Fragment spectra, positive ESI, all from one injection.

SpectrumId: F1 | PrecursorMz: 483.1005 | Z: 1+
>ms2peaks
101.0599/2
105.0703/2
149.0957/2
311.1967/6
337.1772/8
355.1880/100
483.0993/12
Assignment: No annotation. tR 535 s.

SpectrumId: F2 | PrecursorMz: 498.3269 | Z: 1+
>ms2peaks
81.0705/2
101.0601/3
103.0757/10 (C5H11O2+)
109.1013/2
113.0601/3
117.0913/100 (C6H13O2+)
173.0808/6 (C8H13O4+)
175.1329/26 (C9H19O3+)
289.1644/19
347.2055/6
370.1706/2
Assignment: Ion C23H48NO10+, likely [M+NH4]+ of C23H44O10; structure open. tR 534 s.

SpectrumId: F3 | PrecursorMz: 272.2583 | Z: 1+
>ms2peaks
81.0704/4 (C6H9+)
85.1018/3 (C6H13+)
95.0859/4 (C7H11+)
100.0764/2 (C5H10NO+)
104.0710/17 (C4H10NO2+)
109.1017/2 (C8H13+)
155.1435/1
195.1379/1
211.2056/36 (C14H27O+ loss of C2H7NO)
212.2372/5 (C14H30N+ loss of C2H4O2)
237.1853/3
254.2121/4
254.2483/18 (C16H32NO+ loss of H2O)
272.2591/100 (C16H34NO2+ (precursor))
Assignment: Composition C16H34NO2+; not identified further. tR 539 s.

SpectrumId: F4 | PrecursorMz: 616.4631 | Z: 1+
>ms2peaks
89.0603/3
97.0654/2
99.0807/6 (C6H11O+)
101.0966/4
115.0756/17 (C6H11O2+)
117.0913/100 (C6H13O2+)
175.1330/44 (C9H19O3+)
233.1746/18 (C12H25O4+)
291.2169/4 (C15H31O5+)
447.3472/2
Assignment: [M+NH4]+ of C30H62O11: PPG (10), CC(O)COC(C)COC(C)COC(C)COC(C)COC(C)COC(C)COC(C)COC(C)COC(C)CO, or an isomer much like it. Class: Organooxygen compounds. tR 538 s.
Chance of each structure for C30H62O11 [M+NH4]+: PPG (10), CC(O)COC(C)COC(C)COC(C)COC(C)COC(C)COC(C)COC(C)COC(C)COC(C)CO (48%); CC(O)COC(C)COC(C)COC(C)COC(C)COCC(C)OCC(C)OCC(C)OCC(C)OCC(C)O (10%); something else (42%)

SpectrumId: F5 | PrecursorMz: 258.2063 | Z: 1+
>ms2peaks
81.0705/12 (C6H9+)
83.0861/8 (C6H11+)
95.0859/9 (C7H11+)
97.1016/7 (C7H13+)
107.0859/10 (C8H11+)
121.1015/10
163.1481/23 (C12H19+ loss of C2H9NO3)
173.1325/8 (C13H17+ loss of CH11NO3)
180.1746/23 (C12H22N+ loss of C2H6O3)
181.1586/9 (C12H21O+ loss of C2H7NO2)
208.1696/8 (C13H22NO+ loss of CH6O2)
223.1693/15 (C14H23O2+ loss of H2O + NH3)
226.1802/100 (C13H24NO2+ loss of CH4O)
241.1798/8 (C14H25O3+ loss of NH3)
Assignment: Ion C14H28NO3+, likely [M+H]+ of C14H27NO3; structure open. tR 539 s.
Chance of each structure for C14H27NO3 [M+H]+: COC(=O)CCCCCCCCCCCC(N)=O (in silico) (9%); 14-amino-14-oxotetradecanoic acid, NC(=O)CCCCCCCCCCCCC(=O)O (in silico) (3%); something else (88%)

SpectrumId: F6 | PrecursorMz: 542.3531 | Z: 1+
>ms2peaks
87.0446/3
103.0758/100 (C5H11O2+)
113.0601/3
117.0913/40 (C6H13O2+)
121.0865/3
147.1017/3
161.1173/20 (C8H17O3+)
173.0812/4
175.1333/9 (C9H19O3+)
289.1656/7 (C14H25O6+)
333.1905/3
347.2083/3
Assignment: Ion C25H52NO11+, likely [M+NH4]+ of C25H48O11; structure open. tR 533 s.

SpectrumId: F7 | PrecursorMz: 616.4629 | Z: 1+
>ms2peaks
89.0602/3
97.0651/3
99.0810/5 (C6H11O+)
101.0966/3
115.0756/19 (C6H11O2+)
117.0913/100 (C6H13O2+)
133.0864/3
157.1224/3
175.1329/44 (C9H19O3+)
233.1747/22 (C12H25O4+)
251.1847/2
291.2164/3
Assignment: [M+NH4]+ of C30H62O11: PPG (10), CC(O)COC(C)COC(C)COC(C)COC(C)COC(C)COC(C)COC(C)COC(C)COC(C)CO, or an isomer much like it. tR 544 s.
Chance of each structure for C30H62O11 [M+NH4]+: PPG (10), CC(O)COC(C)COC(C)COC(C)COC(C)COC(C)COC(C)COC(C)COC(C)COC(C)CO (48%); CC(O)COC(C)COC(C)COC(C)COC(C)COCC(C)OCC(C)OCC(C)OCC(C)OCC(C)O (10%); something else (42%)

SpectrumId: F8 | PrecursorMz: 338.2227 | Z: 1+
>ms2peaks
99.0809/4
106.0656/6 (C7H8N+)
108.0812/13 (C7H10N+)
116.1073/5 (C6H14NO+)
128.0708/16
133.0762/33 (C8H9N2+)
171.1381/16
223.1231/35 (C15H15N2+)
231.1495/10 (C14H19N2O+)
240.1495/100 (C15H18N3+ loss of C6H10O)
285.1841/2
303.1953/2
338.2228/61 (C21H28N3O+ (precursor))
Assignment: Ion C21H28N3O+, likely [M+H]+ of C21H27N3O; structure open. tR 536 s.
Chance of each structure for C21H27N3O [M+H]+: CCCCCC(=O)NC(=Nc1ccc(C)cc1)Nc1ccc(C)cc1 (in silico) (15%); something else (85%)

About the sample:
Source given for the study: environmental samples
MS platform: Q Exactive
Preparation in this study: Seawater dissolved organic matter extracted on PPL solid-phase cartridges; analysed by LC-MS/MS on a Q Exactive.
Extract: PPL solid phase extraction
Setting: coastal survey (MBHUI)
Material: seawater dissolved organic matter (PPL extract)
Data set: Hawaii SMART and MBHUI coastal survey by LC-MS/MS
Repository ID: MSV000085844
